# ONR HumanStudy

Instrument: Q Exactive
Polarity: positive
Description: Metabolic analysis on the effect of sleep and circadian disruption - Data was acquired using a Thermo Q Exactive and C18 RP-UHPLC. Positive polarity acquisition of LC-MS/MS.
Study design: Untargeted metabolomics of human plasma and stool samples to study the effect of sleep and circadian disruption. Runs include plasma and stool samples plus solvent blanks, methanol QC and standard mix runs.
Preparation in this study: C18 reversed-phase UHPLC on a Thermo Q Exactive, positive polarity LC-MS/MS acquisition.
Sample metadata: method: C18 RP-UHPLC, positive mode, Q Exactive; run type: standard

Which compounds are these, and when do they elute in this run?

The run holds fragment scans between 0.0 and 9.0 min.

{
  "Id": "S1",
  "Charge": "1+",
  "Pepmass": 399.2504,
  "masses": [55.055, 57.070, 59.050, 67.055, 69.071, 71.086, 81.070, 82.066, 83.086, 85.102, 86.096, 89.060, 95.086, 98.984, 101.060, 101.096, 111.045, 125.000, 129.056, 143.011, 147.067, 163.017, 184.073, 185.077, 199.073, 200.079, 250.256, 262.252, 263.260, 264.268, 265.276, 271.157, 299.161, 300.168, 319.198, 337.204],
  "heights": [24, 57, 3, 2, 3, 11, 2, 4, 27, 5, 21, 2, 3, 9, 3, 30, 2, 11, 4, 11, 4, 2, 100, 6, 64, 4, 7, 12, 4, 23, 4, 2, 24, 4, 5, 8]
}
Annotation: Level 4: C19H32N6O2 | [M+Na]+. Elutes at 5.3 min.
Peak formulas, by exact mass: 184.073: C10H11NNaO+; 143.011: C7H4NaO2+; 101.096: C6H13O+; 86.096: C5H12N+; 85.102: C6H13+; 83.086: C6H11+; 71.086: C5H11+; 57.070: C4H9+; 55.055: C4H7+

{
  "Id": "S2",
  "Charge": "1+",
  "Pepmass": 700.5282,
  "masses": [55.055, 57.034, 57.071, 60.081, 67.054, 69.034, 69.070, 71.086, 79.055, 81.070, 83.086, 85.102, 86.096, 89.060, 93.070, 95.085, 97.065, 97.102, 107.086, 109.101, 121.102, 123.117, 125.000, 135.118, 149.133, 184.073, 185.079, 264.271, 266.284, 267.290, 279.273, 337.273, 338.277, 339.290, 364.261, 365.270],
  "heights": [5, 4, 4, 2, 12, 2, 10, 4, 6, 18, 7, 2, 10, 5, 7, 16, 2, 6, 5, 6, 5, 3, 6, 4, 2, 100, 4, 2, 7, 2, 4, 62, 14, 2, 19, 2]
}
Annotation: Ion formula C39H75NO7P+; adduct and structure open. Elutes at 5.5 min.
Peak formulas, by exact mass: 364.261: C18H39NO4P+; 337.273: C21H37O3+; 266.284: C18H36N+; 184.073: C5H15NO4P+; 125.000: C2H6O4P+; 121.102: C9H13+; 109.101: C8H13+; 107.086: C8H11+; 97.102: C7H13+; 95.085: C7H11+; 93.070: C7H9+; 86.096: C5H12N+; 83.086: C6H11+; 81.070: C6H9+; 79.055: C6H7+; 69.070: C5H9+; 67.054: C5H7+; 57.071: C4H9+; 57.034: C3H5O+; 55.055: C4H7+

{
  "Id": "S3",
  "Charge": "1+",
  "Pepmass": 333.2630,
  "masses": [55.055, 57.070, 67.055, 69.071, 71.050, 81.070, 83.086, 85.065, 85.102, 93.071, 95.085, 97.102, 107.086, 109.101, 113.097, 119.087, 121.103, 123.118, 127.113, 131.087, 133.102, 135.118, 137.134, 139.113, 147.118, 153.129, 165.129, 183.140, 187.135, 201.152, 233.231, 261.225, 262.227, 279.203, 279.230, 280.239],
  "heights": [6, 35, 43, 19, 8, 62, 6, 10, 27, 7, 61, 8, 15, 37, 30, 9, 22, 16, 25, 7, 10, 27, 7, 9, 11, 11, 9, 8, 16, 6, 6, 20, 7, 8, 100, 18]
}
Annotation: Likely formula C18H36O5 ([M+H]+, ion C18H37O5+). Elutes at 4.4 min.
Peak formulas, by exact mass: 279.230: C18H31O2+; 165.129: C11H17O+; 147.118: C11H15+; 133.102: C10H13+; 123.118: C9H15+; 119.087: C9H11+; 113.097: C7H13O+; 109.101: C8H13+; 107.086: C8H11+; 97.102: C7H13+; 95.085: C7H11+; 93.071: C7H9+; 85.102: C6H13+; 85.065: C5H9O+; 83.086: C6H11+; 81.070: C6H9+; 71.050: C4H7O+; 69.071: C5H9+; 67.055: C5H7+; 57.070: C4H9+; 55.055: C4H7+
Ranked candidates for C18H36O5 [M+H]+: 0.05 CCCCCC(O)C(O)CC(O)CCCCCCCCC(=O)O (in silico); 0.04 9,10,13-trihydroxystearic acid, CCCCCC(O)CCC(O)C(O)CCCCCCCC(=O)O; 0.03 9,12,13-trihydroxyoctadecanoic acid, CCCCCC(O)C(O)CCC(O)CCCCCCCC(=O)O (in silico); 0.88 other

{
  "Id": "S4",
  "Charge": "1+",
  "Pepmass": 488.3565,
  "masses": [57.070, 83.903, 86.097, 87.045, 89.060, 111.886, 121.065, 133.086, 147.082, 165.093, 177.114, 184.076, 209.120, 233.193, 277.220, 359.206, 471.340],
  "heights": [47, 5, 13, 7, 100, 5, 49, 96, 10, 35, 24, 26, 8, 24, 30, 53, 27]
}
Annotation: Ion formula C26H50NO7+; adduct and structure open. Elutes at 5.2 min.
Peak formulas, by exact mass: 359.206: C18H31O7+; 184.076: C12H10NO+; 121.065: C8H9O+; 87.045: C4H7O2+; 57.070: C4H9+

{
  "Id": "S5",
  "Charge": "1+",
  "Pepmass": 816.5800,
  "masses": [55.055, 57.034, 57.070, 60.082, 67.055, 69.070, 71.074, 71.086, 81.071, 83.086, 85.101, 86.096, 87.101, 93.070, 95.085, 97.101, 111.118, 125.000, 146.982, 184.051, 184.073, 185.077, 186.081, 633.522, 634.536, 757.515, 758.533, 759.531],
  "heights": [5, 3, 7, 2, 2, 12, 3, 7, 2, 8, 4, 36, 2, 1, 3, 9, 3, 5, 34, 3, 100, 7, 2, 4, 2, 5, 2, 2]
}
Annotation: Ion formula C46H84NNaO7P+; adduct and structure open. Another ion of the same compound would help confirm this. Elutes at 5.8 min.
Peak formulas, by exact mass: 757.515: C43H75NaO7P+; 146.982: C2H5NaO4P+; 97.101: C7H13+; 86.096: C5H12N+; 85.101: C6H13+; 83.086: C6H11+; 71.086: C5H11+; 69.070: C5H9+; 57.070: C4H9+; 55.055: C4H7+

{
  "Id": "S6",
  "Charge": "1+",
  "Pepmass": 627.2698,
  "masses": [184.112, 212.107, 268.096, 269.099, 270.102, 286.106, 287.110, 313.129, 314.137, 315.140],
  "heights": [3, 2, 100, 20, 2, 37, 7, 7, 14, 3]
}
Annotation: Ion formula C36H39N2O8+; adduct and structure open. Elutes at 4.6 min.
Peak formulas, by exact mass: 313.129: C15H21O7+; 286.106: C16H16NO4+; 268.096: C16H14NO3+
Ranked candidates for C18H19NO4 [2M+H]+: 0.30 Coumarin 314, CCOC(=O)c1cc2cc3c4c(c2oc1=O)CCCN4CCC3; 0.70 other

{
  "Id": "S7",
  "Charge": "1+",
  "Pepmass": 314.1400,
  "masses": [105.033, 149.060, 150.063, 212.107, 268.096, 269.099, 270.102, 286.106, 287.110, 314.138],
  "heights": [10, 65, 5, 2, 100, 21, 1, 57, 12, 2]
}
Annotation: Ion formula C18H20NO4+; adduct and structure open. Elutes at 4.9 min.
Peak formulas, by exact mass: 314.138: C18H20NO4+ precursor; 286.106: C16H16NO4+; 268.096: C16H14NO3+; 149.060: C9H9O2+; 105.033: C7H5O+

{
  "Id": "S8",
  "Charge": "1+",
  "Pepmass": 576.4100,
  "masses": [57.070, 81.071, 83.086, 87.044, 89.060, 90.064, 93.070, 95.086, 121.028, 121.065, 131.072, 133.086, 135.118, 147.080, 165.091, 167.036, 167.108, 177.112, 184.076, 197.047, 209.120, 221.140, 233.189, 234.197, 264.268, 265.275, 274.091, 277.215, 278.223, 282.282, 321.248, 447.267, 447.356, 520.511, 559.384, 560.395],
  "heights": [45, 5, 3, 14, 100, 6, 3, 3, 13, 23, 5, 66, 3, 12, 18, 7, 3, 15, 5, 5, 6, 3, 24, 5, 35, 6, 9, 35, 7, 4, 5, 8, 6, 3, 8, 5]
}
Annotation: Ion formula C30H58NO9+; adduct and structure open. Elutes at 5.2 min.
Peak formulas, by exact mass: 559.384: C30H55O9+; 277.215: C18H29O2+; 274.091: C11H16NO7+; 264.268: C18H34N+; 233.189: C16H25O+; 184.076: C12H10NO+; 177.112: C8H17O4+; 165.091: C10H13O2+; 147.080: C10H11O+; 133.086: C6H13O3+; 121.065: C8H9O+; 121.028: C7H5O2+; 89.060: C4H9O2+; 87.044: C4H7O2+; 81.071: C6H9+; 57.070: C4H9+

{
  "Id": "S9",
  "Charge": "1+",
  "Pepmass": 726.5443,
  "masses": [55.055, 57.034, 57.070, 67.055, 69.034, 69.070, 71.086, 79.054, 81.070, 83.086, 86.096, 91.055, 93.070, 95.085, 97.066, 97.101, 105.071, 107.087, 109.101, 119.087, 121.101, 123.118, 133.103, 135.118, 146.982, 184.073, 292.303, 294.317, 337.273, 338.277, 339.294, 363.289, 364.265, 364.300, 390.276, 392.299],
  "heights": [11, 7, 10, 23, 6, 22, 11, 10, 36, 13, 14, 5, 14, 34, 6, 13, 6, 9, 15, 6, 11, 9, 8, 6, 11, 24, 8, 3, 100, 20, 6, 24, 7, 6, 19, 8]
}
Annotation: Ion formula C41H77NO7P+; adduct and structure open. Elutes at 5.5 min.
Peak formulas, by exact mass: 390.276: C20H41NO4P+; 364.265: C25H34NO+; 363.289: C23H39O3+; 337.273: C21H37O3+; 184.073: C5H15NO4P+; 123.118: C9H15+; 121.101: C9H13+; 119.087: C9H11+; 109.101: C8H13+; 107.087: C8H11+; 105.071: C8H9+; 97.101: C7H13+; 97.066: C6H9O+; 95.085: C7H11+; 93.070: C7H9+; 91.055: C7H7+; 86.096: C5H12N+; 83.086: C6H11+; 81.070: C6H9+; 79.054: C6H7+; 71.086: C5H11+; 69.070: C5H9+; 69.034: C4H5O+; 67.055: C5H7+; 57.070: C4H9+; 57.034: C3H5O+; 55.055: C4H7+

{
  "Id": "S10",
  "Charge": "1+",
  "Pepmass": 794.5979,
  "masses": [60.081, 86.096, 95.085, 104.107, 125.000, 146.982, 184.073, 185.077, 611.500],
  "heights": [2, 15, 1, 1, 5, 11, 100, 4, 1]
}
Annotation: Likely formula C46H84NO7P ([M+H]+, ion C46H85NO7P+). Elutes at 5.8 min.
Peak formulas, by exact mass: 184.073: C5H15NO4P+; 125.000: C2H6O4P+; 86.096: C5H12N+

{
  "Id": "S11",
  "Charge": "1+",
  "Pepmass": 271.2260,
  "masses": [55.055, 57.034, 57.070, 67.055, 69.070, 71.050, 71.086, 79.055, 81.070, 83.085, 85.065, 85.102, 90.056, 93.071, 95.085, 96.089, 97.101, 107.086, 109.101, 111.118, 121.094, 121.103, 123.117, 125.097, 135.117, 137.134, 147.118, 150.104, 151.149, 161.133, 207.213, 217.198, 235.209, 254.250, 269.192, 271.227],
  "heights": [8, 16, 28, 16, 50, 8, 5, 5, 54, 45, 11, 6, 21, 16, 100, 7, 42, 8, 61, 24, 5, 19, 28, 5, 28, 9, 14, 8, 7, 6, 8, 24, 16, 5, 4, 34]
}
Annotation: Ion formula C16H31O3+; adduct and structure open. Elutes at 5.1 min.
Peak formulas, by exact mass: 271.227: C16H31O3+ precursor; 151.149: C11H19+; 147.118: C11H15+; 137.134: C10H17+; 135.117: C10H15+; 125.097: C8H13O+; 123.117: C9H15+; 111.118: C8H15+; 109.101: C8H13+; 107.086: C8H11+; 97.101: C7H13+; 95.085: C7H11+; 93.071: C7H9+; 85.102: C6H13+; 85.065: C5H9O+; 83.085: C6H11+; 81.070: C6H9+; 79.055: C6H7+; 71.086: C5H11+; 71.050: C4H7O+; 69.070: C5H9+; 67.055: C5H7+; 57.070: C4H9+; 57.034: C3H5O+; 55.055: C4H7+
Ranked candidates for C16H30O3 [M+H]+: 0.24 9-Oxohexadecanoic acid, CCCCCCCC(=O)CCCCCCCC(=O)O; 0.05 10-keto palmitic acid, CCCCCCC(=O)CCCCCCCCC(=O)O; 0.71 other

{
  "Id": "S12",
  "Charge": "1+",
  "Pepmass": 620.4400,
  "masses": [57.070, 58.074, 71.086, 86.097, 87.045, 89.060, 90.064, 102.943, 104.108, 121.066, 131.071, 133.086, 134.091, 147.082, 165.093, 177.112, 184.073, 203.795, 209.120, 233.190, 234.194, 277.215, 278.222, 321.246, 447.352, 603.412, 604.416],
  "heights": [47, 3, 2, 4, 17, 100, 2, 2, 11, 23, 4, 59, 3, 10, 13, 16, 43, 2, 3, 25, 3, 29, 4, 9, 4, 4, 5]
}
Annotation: Formula only (level 4): ion C32H62NO10+; adduct uncertain. Elutes at 5.2 min.
Peak formulas, by exact mass: 603.412: C32H59O10+; 277.215: C18H29O2+; 233.190: C16H25O+; 184.073: C9H12O4+•; 177.112: C8H17O4+; 133.086: C6H13O3+; 131.071: C6H11O3+; 104.108: C5H14NO+; 89.060: C4H9O2+; 87.045: C4H7O2+; 57.070: C4H9+
